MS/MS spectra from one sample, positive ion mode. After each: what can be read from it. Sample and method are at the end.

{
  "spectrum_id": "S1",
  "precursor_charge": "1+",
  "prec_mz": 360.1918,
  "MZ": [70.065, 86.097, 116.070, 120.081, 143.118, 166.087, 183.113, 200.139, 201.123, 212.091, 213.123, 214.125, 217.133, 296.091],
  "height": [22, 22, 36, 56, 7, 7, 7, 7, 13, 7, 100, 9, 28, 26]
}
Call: Composition C19H26N3O4+; not identified further. Class: Polypeptides. Possibly formed in the source. Confidence 0.97. RT = 153 s.
Assigned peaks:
- m/z 70.065 C4H8N+
- m/z 86.097 C5H12N+
- m/z 116.070 C5H10NO2+
- m/z 120.081 C8H10N+
- m/z 143.118 C7H15N2O+
- m/z 183.113 C9H15N2O2+
- m/z 200.139 C9H18N3O2+
- m/z 201.123 C9H17N2O3+
- m/z 212.091 C10H14NO4+
- m/z 213.123 C10H17N2O3+
- m/z 217.133 C13H17N2O+

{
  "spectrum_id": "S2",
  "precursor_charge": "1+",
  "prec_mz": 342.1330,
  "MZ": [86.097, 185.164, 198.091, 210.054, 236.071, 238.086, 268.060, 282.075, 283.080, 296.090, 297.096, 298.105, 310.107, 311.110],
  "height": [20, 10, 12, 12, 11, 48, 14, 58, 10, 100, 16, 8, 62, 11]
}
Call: Composition C19H20NO5+; not identified further. Confidence 0.98. RT = 169 s.
Assigned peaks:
- m/z 86.097 C5H12N+
- m/z 198.091 C13H12NO+
- m/z 210.054 C13H8NO2+
- m/z 236.071 C15H10NO2+
- m/z 238.086 C15H12NO2+
- m/z 268.060 C15H10NO4+
- m/z 282.075 C16H12NO4+
- m/z 296.090 C17H14NO4+
- m/z 298.105 C17H16NO4+
- m/z 310.107 C18H16NO4+

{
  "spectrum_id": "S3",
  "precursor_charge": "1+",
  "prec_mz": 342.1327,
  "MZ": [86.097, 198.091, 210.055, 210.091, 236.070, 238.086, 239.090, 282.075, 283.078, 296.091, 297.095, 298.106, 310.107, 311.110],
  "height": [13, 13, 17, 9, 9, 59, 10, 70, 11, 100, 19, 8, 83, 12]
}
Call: Composition C19H20NO5+; not identified further. Confidence 0.98. RT = 171 s.
Assigned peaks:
- m/z 86.097 C5H12N+
- m/z 198.091 C13H12NO+
- m/z 210.055 C13H8NO2+
- m/z 210.091 C14H12NO+
- m/z 236.070 C15H10NO2+
- m/z 238.086 C15H12NO2+
- m/z 282.075 C16H12NO4+
- m/z 296.091 C17H14NO4+
- m/z 298.106 C17H16NO4+
- m/z 310.107 C18H16NO4+

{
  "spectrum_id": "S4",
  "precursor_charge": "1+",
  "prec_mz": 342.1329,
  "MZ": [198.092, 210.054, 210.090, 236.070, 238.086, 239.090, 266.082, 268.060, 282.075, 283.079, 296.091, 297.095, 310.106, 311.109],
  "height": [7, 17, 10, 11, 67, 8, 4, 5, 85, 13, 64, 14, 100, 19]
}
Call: Composition C19H20NO5+; not identified further. Confidence 0.98. RT = 174 s.
Assigned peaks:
- m/z 198.092 C13H12NO+
- m/z 210.054 C13H8NO2+
- m/z 210.090 C14H12NO+
- m/z 236.070 C15H10NO2+
- m/z 238.086 C15H12NO2+
- m/z 268.060 C15H10NO4+
- m/z 282.075 C16H12NO4+
- m/z 296.091 C17H14NO4+
- m/z 310.106 C18H16NO4+

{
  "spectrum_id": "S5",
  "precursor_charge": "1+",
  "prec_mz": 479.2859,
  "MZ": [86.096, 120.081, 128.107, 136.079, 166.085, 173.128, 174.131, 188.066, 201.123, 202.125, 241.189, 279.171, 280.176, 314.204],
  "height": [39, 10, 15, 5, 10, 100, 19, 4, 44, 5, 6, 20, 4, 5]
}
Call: Ion C24H39N4O6+, likely [M+H]+ of C24H38N4O6; structure open. Class: Polypeptides. Confidence 0.96. RT = 178 s.
Assigned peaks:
- m/z 86.096 C5H12N+
- m/z 120.081 C8H10N+
- m/z 128.107 C7H14NO+
- m/z 166.085 C7H10N4O+•
- m/z 173.128 C8H17N2O2+
- m/z 188.066 C6H10N3O4+
- m/z 201.123 C9H17N2O3+
- m/z 241.189 C13H25N2O2+
- m/z 279.171 C15H23N2O3+
Candidates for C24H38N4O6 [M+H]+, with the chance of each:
- CCC(C)C(NC(=O)C(NC(=O)C(N)C(C)O)C(C)C)C(=O)NC(Cc1ccccc1)C(=O)O (in silico), p=0.14
- CC(C)CC(NC(=O)C(NC(=O)C(N)C(C)O)C(C)C)C(=O)NC(Cc1ccccc1)C(=O)O (in silico), p=0.05
- not listed, p=0.81

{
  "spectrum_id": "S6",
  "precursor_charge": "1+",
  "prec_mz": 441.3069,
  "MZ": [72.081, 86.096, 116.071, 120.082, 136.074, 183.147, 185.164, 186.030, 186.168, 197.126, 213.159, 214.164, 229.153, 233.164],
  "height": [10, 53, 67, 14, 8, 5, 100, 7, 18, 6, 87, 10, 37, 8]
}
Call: Ion C22H41N4O5+, likely [M+H]+ of C22H40N4O5; structure open. Confidence 0.96. RT = 179 s.
Assigned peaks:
- m/z 72.081 C4H10N+
- m/z 86.096 C5H12N+
- m/z 116.071 C5H10NO2+
- m/z 136.074 C8H10NO+
- m/z 185.164 C10H21N2O+
- m/z 213.159 C11H21N2O2+
- m/z 229.153 C11H21N2O3+
- m/z 233.164 C14H21N2O+

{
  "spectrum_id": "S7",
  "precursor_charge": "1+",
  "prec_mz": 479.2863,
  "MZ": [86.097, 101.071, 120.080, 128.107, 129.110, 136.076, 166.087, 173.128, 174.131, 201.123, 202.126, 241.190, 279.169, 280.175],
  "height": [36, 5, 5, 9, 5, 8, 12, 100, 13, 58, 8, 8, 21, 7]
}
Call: Ion C24H39N4O6+, likely [M+H]+ of C24H38N4O6; structure open. Class: Polypeptides. Confidence 0.96. RT = 179 s.
Assigned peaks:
- m/z 86.097 C5H12N+
- m/z 101.071 C4H9N2O+
- m/z 120.080 C8H10N+
- m/z 128.107 C7H14NO+
- m/z 136.076 C8H10NO+
- m/z 166.087 C9H12NO2+
- m/z 173.128 C8H17N2O2+
- m/z 201.123 C9H17N2O3+
- m/z 241.190 C13H25N2O2+
- m/z 279.169 C15H23N2O3+
Candidates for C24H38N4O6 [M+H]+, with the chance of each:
- CCC(C)C(NC(=O)C(NC(=O)C(N)C(C)O)C(C)C)C(=O)NC(Cc1ccccc1)C(=O)O (in silico), p=0.14
- CC(C)CC(NC(=O)C(NC(=O)C(N)C(C)O)C(C)C)C(=O)NC(Cc1ccccc1)C(=O)O (in silico), p=0.05
- not listed, p=0.81

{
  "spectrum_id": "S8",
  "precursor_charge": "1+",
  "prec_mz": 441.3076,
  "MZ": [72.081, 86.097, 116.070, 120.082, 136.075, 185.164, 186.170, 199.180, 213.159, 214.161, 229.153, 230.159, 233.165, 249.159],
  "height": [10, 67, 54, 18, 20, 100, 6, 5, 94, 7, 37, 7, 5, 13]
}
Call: Ion C22H41N4O5+, likely [M+H]+ of C22H40N4O5; structure open. Confidence 0.95. RT = 181 s.
Assigned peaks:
- m/z 72.081 C4H10N+
- m/z 86.097 C5H12N+
- m/z 116.070 C5H10NO2+
- m/z 136.075 C8H10NO+
- m/z 185.164 C10H21N2O+
- m/z 199.180 C11H23N2O+
- m/z 213.159 C11H21N2O2+
- m/z 229.153 C11H21N2O3+
- m/z 233.165 C14H21N2O+
- m/z 249.159 C14H21N2O2+

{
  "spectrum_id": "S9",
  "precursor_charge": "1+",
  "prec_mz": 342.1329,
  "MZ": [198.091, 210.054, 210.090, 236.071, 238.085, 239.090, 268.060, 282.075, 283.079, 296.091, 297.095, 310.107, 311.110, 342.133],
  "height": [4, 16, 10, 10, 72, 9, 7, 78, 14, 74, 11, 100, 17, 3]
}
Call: Composition C19H20NO5+; not identified further. Confidence 0.98. RT = 184 s.
Assigned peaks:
- m/z 198.091 C13H12NO+
- m/z 210.054 C13H8NO2+
- m/z 210.090 C14H12NO+
- m/z 236.071 C15H10NO2+
- m/z 238.085 C15H12NO2+
- m/z 268.060 C15H10NO4+
- m/z 282.075 C16H12NO4+
- m/z 296.091 C17H14NO4+
- m/z 310.107 C18H16NO4+
- m/z 342.133 C19H20NO5+ precursor

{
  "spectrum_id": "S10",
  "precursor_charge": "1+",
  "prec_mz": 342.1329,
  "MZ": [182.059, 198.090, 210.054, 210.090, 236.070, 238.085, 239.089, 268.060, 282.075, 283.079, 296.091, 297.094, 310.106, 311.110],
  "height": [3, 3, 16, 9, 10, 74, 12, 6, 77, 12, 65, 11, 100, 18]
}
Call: Composition C19H20NO5+; not identified further. Confidence 0.98. RT = 185 s.
Assigned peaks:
- m/z 210.054 C13H8NO2+
- m/z 210.090 C14H12NO+
- m/z 236.070 C15H10NO2+
- m/z 238.085 C15H12NO2+
- m/z 268.060 C15H10NO4+
- m/z 282.075 C16H12NO4+
- m/z 296.091 C17H14NO4+
- m/z 310.106 C18H16NO4+

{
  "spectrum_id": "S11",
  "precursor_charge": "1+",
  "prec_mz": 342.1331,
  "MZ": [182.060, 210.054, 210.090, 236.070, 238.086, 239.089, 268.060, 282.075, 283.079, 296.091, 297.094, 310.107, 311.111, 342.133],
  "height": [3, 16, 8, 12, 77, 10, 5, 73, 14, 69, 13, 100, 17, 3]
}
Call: Composition C19H20NO5+; not identified further. Confidence 0.98. RT = 187 s.
Assigned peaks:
- m/z 210.054 C13H8NO2+
- m/z 210.090 C14H12NO+
- m/z 236.070 C15H10NO2+
- m/z 238.086 C15H12NO2+
- m/z 268.060 C15H10NO4+
- m/z 282.075 C16H12NO4+
- m/z 296.091 C17H14NO4+
- m/z 310.107 C18H16NO4+
- m/z 342.133 C19H20NO5+ precursor

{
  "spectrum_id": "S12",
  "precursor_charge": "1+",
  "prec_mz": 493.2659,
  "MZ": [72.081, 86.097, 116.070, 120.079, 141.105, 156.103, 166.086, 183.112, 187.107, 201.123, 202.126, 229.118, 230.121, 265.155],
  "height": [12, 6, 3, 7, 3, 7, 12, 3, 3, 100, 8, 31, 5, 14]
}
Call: Composition C24H37N4O7+; not identified further. Class: Polypeptides. Confidence 0.94. RT = 192 s.
Assigned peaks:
- m/z 72.081 C4H10N+
- m/z 86.097 C5H12N+
- m/z 166.086 C9H12NO2+
- m/z 201.123 C9H17N2O3+
- m/z 229.118 C10H17N2O4+
- m/z 265.155 C14H21N2O3+

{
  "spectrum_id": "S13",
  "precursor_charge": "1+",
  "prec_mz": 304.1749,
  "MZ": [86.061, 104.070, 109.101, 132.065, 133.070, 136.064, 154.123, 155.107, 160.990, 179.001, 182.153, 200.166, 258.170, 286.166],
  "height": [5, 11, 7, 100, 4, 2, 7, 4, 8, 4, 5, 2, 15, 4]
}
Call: Best ion formula, uncertain: C14H26NO6+. Confidence 0.66. RT = 193 s.
Assigned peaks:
- m/z 104.070 C4H10NO2+
- m/z 109.101 C8H13+
- m/z 132.065 C5H10NO3+
- m/z 154.123 C9H16NO+
- m/z 182.153 C11H20NO+
- m/z 258.170 C13H24NO4+

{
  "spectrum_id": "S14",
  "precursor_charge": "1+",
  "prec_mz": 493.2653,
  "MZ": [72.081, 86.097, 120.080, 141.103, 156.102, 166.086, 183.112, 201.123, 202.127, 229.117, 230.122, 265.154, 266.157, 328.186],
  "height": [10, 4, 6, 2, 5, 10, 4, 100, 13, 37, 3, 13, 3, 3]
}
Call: Ion C24H37N4O7+, likely [M+H]+ of C24H36N4O7; structure open. Class: Polypeptides. Confidence 0.94. RT = 194 s.
Assigned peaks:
- m/z 72.081 C4H10N+
- m/z 86.097 C5H12N+
- m/z 120.080 C8H10N+
- m/z 156.102 C8H14NO2+
- m/z 166.086 C9H12NO2+
- m/z 183.112 C9H15N2O2+
- m/z 201.123 C9H17N2O3+
- m/z 229.117 C10H17N2O4+
- m/z 265.154 C14H21N2O3+
Candidates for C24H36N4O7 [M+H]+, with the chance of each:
- CCC(C)C(NC(=O)C(N)CC(=O)O)C(=O)NC(C(=O)NC(Cc1ccccc1)C(=O)O)C(C)C (in silico), p=0.08
- CC(C)CC(NC(=O)C(N)CC(=O)O)C(=O)NC(C(=O)NC(Cc1ccccc1)C(=O)O)C(C)C (in silico), p=0.03
- not listed, p=0.89

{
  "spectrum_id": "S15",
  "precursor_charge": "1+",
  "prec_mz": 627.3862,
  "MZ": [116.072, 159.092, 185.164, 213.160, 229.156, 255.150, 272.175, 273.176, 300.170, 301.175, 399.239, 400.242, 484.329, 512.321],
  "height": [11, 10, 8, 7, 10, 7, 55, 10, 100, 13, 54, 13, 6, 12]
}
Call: Ion C33H51N6O6+, likely [M+H]+ of C33H50N6O6; structure open. Class: Polypeptides. Confidence 0.94. RT = 226 s.
Assigned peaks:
- m/z 159.092 C10H11N2+
- m/z 185.164 C10H21N2O+
- m/z 213.160 C11H21N2O2+
- m/z 255.150 C16H19N2O+
- m/z 272.175 C16H22N3O+
- m/z 300.170 C17H22N3O2+
- m/z 399.239 C22H31N4O3+
- m/z 512.321 C28H42N5O4+

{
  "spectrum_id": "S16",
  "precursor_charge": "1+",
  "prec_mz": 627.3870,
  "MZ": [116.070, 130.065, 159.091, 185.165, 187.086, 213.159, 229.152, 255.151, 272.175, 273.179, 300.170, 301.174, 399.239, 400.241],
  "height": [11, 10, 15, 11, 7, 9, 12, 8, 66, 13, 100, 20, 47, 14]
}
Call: Ion C33H51N6O6+, likely [M+H]+ of C33H50N6O6; structure open. Class: Polypeptides. Confidence 0.93. RT = 228 s.
Assigned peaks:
- m/z 116.070 C5H10NO2+
- m/z 130.065 C9H8N+
- m/z 159.091 C10H11N2+
- m/z 185.165 C10H21N2O+
- m/z 187.086 C11H11N2O+
- m/z 213.159 C11H21N2O2+
- m/z 272.175 C16H22N3O+
- m/z 300.170 C17H22N3O2+
- m/z 399.239 C22H31N4O3+

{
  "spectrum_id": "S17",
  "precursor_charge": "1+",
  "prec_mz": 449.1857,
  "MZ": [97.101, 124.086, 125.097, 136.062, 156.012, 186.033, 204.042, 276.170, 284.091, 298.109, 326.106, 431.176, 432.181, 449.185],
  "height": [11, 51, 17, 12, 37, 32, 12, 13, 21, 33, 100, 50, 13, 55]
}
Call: Ion C21H29N4O5S+, likely [M+H]+ of C21H28N4O5S; structure open. Class: Benzene and substituted derivatives. Confidence 0.93. RT = 249 s.
Assigned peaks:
- m/z 97.101 C7H13+
- m/z 124.086 C6H10N3+
- m/z 125.097 C8H13O+
- m/z 156.012 C6H6NO2S+
- m/z 276.170 C15H22N3O2+
- m/z 284.091 C16H14NO4+
- m/z 298.109 C14H20NO4S+
- m/z 326.106 C15H20NO5S+
- m/z 449.185 C21H29N4O5S+ precursor
Candidates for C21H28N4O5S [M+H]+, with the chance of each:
- Cc1cc(C)nc(NS(=O)(=O)c2ccc(NC(=O)CCCCCCCC(=O)O)cc2)n1 (in silico), p=0.20
- not listed, p=0.80

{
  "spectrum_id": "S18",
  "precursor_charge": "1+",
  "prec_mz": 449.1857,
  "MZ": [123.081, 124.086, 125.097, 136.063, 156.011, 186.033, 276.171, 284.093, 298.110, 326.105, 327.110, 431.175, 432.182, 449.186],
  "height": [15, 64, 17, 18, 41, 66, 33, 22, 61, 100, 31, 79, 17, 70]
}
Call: Ion C21H29N4O5S+, likely [M+H]+ of C21H28N4O5S; structure open. Class: Benzene and substituted derivatives. Confidence 0.93. RT = 250 s.
Assigned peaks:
- m/z 123.081 C8H11O+
- m/z 124.086 C6H10N3+
- m/z 136.063 C7H8N2O+•
- m/z 156.011 C6H6NO2S+
- m/z 276.171 C15H22N3O2+
- m/z 284.093 C13H18NO4S+
- m/z 298.110 C14H20NO4S+
- m/z 326.105 C15H20NO5S+
- m/z 431.175 C21H27N4O4S+
- m/z 432.182 C21H28N4O4S+•
- m/z 449.186 C21H29N4O5S+ precursor
Candidates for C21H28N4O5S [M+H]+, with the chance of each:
- Cc1cc(C)nc(NS(=O)(=O)c2ccc(NC(=O)CCCCCCCC(=O)O)cc2)n1 (in silico), p=0.20
- not listed, p=0.80

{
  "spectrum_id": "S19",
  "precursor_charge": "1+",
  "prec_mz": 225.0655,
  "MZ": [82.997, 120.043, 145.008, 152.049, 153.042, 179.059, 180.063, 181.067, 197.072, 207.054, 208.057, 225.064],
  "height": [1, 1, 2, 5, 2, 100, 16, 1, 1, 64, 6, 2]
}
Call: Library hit: phenazine-1-carboxylic acid; C13H8N2O2; [M+H]+; O=C(O)c1cccc2nc3ccccc3nc12. No standard was run, so an isomer is possible. Compound class: Diazanaphthalenes. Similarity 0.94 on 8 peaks. RT = 253 s.
Assigned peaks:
- m/z 152.049 C11H6N+
- m/z 179.059 C12H7N2+
- m/z 207.054 C13H7N2O+
- m/z 225.064 C13H9N2O2+ precursor

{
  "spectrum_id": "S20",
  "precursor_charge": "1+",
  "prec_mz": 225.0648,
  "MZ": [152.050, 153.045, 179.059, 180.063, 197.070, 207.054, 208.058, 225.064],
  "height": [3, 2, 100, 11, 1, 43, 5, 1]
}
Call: [M+H]+ of phenazine-1-carboxylic acid (C13H8N2O2); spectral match. O=C(O)c1cccc2nc3ccccc3nc12 Regioisomers cannot be ruled out by MS2. Compound class: Diazanaphthalenes. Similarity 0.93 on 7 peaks. RT = 254 s.
Assigned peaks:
- m/z 152.050 C11H6N+
- m/z 179.059 C12H7N2+
- m/z 197.070 C12H9N2O+
- m/z 207.054 C13H7N2O+
- m/z 225.064 C13H9N2O2+ precursor

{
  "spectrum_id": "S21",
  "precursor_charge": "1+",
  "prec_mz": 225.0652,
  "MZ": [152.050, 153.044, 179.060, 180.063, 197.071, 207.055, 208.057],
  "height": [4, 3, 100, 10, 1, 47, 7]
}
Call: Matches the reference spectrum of phenazine-1-carboxylic acid. Formula C13H8N2O2, ion [M+H]+, structure O=C(O)c1cccc2nc3ccccc3nc12. Belongs to Organoheterocyclic compounds > Diazanaphthalenes. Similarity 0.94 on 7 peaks. RT = 256 s.
Assigned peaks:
- m/z 152.050 C11H6N+
- m/z 179.060 C12H7N2+
- m/z 197.071 C12H9N2O+
- m/z 207.055 C13H7N2O+

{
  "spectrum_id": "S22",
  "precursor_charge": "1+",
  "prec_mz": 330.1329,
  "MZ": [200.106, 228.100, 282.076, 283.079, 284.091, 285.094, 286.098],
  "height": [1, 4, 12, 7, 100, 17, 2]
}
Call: Ion C18H20NO5+, likely [M+H]+ of C18H19NO5; structure open. Confidence 0.96. RT = 263 s.
Assigned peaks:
- m/z 228.100 C14H14NO2+
- m/z 282.076 C16H12NO4+
- m/z 284.091 C16H14NO4+

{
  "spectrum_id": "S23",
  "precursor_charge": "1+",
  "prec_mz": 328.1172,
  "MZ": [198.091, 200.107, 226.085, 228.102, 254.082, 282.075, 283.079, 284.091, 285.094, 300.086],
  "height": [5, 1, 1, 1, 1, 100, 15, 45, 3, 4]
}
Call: Ion C18H18NO5+, likely [M+H]+ of C18H17NO5; structure open. Confidence 0.73. RT = 266 s.
Assigned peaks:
- m/z 198.091 C13H12NO+
- m/z 282.075 C16H12NO4+
- m/z 284.091 C16H14NO4+
- m/z 300.086 C16H14NO5+

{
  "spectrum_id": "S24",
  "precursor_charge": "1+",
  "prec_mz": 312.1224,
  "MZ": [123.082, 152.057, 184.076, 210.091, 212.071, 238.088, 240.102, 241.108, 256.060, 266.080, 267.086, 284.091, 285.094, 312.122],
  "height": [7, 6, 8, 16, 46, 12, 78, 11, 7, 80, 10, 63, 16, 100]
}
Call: Composition C18H18NO4+; not identified further. Confidence 1.00. RT = 267 s.
Assigned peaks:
- m/z 184.076 C12H10NO+
- m/z 210.091 C14H12NO+
- m/z 212.071 C13H10NO2+
- m/z 240.102 C15H14NO2+
- m/z 256.060 C14H10NO4+
- m/z 266.080 C16H12NO3+
- m/z 284.091 C16H14NO4+
- m/z 312.122 C18H18NO4+ precursor

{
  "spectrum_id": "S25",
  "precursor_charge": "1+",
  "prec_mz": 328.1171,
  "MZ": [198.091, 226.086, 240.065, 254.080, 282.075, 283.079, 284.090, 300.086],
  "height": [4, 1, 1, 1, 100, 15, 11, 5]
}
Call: Ion C18H18NO5+, likely [M+H]+ of C18H17NO5; structure open. Confidence 0.73. RT = 271 s.
Assigned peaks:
- m/z 282.075 C16H12NO4+
- m/z 284.090 C16H14NO4+
- m/z 300.086 C16H14NO5+

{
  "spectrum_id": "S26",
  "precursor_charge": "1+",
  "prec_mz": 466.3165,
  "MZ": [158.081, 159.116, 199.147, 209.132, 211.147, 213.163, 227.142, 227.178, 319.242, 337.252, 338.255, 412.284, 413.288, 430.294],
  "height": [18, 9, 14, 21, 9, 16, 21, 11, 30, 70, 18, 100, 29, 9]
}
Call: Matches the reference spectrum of glycocholic acid. Formula C26H43NO6, ion [M+H]+, structure CC(CCC(=O)NCC(=O)O)C1CCC2C3C(O)CC4CC(O)CCC4(C)C3CC(O)C12C. Belongs to Steroids and steroid derivatives. RT = 275 s.
Assigned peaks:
- m/z 158.081 C7H12NO3+ (*C(C)CCC(=O)NCC(=O)O)
- m/z 159.116 C12H15+
- m/z 199.147 C15H19+
- m/z 209.132 C16H17+
- m/z 211.147 C16H19+
- m/z 213.163 C16H21+
- m/z 227.142 C16H19O+
- m/z 227.178 C17H23+
- m/z 319.242 C24H31+
- m/z 337.252 C24H33O+
- m/z 412.284 C26H38NO3+
- m/z 430.294 C26H40NO4+

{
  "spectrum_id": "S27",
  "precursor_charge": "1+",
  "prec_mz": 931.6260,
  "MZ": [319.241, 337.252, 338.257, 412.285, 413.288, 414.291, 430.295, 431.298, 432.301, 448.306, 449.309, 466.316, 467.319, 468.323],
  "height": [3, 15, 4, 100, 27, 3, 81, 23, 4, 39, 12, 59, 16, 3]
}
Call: Composition C52H87N2O12+; not identified further. Class: Steroids and steroid derivatives. Confidence 1.00. RT = 276 s.
Assigned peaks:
- m/z 337.252 C24H33O+
- m/z 412.285 C26H38NO3+
- m/z 430.295 C26H40NO4+
- m/z 448.306 C26H42NO5+
- m/z 466.316 C26H44NO6+

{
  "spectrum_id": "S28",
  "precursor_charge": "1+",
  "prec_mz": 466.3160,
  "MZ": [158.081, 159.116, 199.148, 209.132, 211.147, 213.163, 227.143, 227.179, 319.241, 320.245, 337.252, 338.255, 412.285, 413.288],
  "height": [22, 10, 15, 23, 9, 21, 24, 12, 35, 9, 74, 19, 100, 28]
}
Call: Neutral formula C26H43NO6 ([M+H]+); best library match glycocholic acid, SMILES C1(O)CCC2(C)C(C1)CC(O)C1C2CC(O)C2(C)C(C(C)CCC(=O)NCC(=O)O)CCC12. No standard was run, so an isomer is possible. Compound class: Lipids and lipid-like molecules > Steroids and steroid derivatives. RT = 277 s.
Assigned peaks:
- m/z 158.081 C7H12NO3+ (*C(C)CCC(=O)NCC(=O)O)
- m/z 159.116 C12H15+
- m/z 199.148 C15H19+
- m/z 209.132 C16H17+
- m/z 211.147 C16H19+
- m/z 213.163 C16H21+
- m/z 227.143 C16H19O+
- m/z 227.179 C17H23+
- m/z 319.241 C24H31+
- m/z 337.252 C24H33O+
- m/z 412.285 C26H38NO3+

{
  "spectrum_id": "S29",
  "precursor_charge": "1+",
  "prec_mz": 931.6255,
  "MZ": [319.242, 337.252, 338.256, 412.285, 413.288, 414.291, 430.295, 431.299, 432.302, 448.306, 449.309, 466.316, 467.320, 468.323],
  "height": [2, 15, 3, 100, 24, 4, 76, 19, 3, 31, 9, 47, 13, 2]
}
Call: Composition C52H87N2O12+; not identified further. Class: Steroids and steroid derivatives. Confidence 1.00. RT = 277 s.
Assigned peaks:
- m/z 337.252 C24H33O+
- m/z 412.285 C26H38NO3+
- m/z 430.295 C26H40NO4+
- m/z 448.306 C26H42NO5+
- m/z 466.316 C26H44NO6+

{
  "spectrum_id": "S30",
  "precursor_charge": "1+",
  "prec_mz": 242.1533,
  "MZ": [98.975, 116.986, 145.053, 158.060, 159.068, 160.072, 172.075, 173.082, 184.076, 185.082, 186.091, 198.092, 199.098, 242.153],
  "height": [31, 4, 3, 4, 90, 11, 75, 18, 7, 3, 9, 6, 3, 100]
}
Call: Composition C16H20NO+; not identified further. Class: Quinolines and derivatives. Confidence 1.00. RT = 285 s.
Assigned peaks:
- m/z 158.060 C10H8NO+
- m/z 159.068 C10H9NO+•
- m/z 172.075 C11H10NO+
- m/z 184.076 C12H10NO+
- m/z 186.091 C12H12NO+
- m/z 198.092 C13H12NO+
- m/z 242.153 C16H20NO+ precursor

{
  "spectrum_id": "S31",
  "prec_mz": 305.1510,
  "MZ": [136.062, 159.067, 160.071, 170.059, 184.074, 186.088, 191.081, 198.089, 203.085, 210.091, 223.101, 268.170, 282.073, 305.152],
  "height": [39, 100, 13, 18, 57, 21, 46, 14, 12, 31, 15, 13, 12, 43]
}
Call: Unknown. RT = 286 s

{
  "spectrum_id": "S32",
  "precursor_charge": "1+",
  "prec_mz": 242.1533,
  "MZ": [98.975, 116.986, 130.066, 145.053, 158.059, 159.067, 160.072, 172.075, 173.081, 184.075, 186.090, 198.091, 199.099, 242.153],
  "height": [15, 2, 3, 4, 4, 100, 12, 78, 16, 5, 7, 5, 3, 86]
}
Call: Composition C16H20NO+; not identified further. Class: Quinolines and derivatives. Confidence 1.00. RT = 287 s.
Assigned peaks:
- m/z 158.059 C10H8NO+
- m/z 159.067 C10H9NO+•
- m/z 172.075 C11H10NO+
- m/z 184.075 C12H10NO+
- m/z 186.090 C12H12NO+
- m/z 198.091 C13H12NO+
- m/z 242.153 C16H20NO+ precursor

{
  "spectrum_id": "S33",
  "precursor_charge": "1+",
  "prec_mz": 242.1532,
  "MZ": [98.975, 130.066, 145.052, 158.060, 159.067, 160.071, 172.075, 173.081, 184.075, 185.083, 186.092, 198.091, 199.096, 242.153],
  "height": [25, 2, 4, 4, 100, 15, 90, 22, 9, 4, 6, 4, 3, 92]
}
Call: Composition C16H20NO+; not identified further. Class: Quinolines and derivatives. Confidence 1.00. RT = 288 s.
Assigned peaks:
- m/z 158.060 C10H8NO+
- m/z 159.067 C10H9NO+•
- m/z 172.075 C11H10NO+
- m/z 184.075 C12H10NO+
- m/z 186.092 C12H12NO+
- m/z 198.091 C13H12NO+
- m/z 242.153 C16H20NO+ precursor

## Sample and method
Sample origin: Pseudomonas aeruginosa
Acquired on: impact
Strain: PAO1
Setting: static 24-well plate, 37 C
Time: 72 h
Medium: Soothill artificial sputum medium
Porcine gastric mucin % w/v: 0.5
Study: Artificial Sputum Medium Formulation Impacts Psuedomonas aeruginosa Chemotype
